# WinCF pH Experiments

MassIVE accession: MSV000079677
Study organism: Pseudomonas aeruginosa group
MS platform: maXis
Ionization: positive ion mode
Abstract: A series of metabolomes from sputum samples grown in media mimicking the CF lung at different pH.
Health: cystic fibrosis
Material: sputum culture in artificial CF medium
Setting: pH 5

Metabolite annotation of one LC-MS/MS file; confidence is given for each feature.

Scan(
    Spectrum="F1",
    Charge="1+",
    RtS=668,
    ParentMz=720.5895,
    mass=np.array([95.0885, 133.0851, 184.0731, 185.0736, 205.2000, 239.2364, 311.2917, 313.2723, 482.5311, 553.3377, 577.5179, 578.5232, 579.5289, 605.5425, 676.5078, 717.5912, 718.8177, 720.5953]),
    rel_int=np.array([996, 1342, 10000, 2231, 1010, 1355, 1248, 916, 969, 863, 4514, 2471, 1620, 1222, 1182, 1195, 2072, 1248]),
    annotation=["", "", "C5H15NO4P+", "", "", "C16H31O+", "", "C19H37O3+", "C32H68NO+", "", "C37H69O4+", "C33H73NO4P+", "", "", "", "", "", "C40H83NO7P+ (precursor)"]
)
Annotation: Lipid: PC O-32:0 (C40H82NO7P, [M+H]+).

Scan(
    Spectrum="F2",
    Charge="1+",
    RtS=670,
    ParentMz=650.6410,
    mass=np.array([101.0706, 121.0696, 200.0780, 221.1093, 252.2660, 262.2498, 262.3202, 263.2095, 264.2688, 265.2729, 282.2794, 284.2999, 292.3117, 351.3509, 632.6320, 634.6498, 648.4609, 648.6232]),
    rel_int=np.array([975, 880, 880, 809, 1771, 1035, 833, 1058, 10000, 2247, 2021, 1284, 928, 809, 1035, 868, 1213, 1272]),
    annotation=["", "", "", "", "", "", "", "", "C18H34N+", "", "C18H36NO+", "", "", "", "C42H82NO2+ (loss of H2O)", "", "", ""]
)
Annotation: [M+H]+ of Cer 18:1;O2/24:0, C42H83NO3 (rule-based lipid annotation).

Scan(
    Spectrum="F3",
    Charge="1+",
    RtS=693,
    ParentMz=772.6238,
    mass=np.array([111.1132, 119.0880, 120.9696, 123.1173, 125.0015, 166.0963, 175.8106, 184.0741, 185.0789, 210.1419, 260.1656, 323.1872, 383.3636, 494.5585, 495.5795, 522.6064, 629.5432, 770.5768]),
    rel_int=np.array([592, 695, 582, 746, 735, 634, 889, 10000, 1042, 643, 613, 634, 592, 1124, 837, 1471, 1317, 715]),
    annotation=["", "", "", "C9H15+", "", "", "", "C5H15NO4P+", "", "", "C16H22NO2+", "", "", "", "", "", "", ""]
)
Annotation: ether phosphatidylcholine; PC O-36:2; C44H86NO7P; [M+H]+.
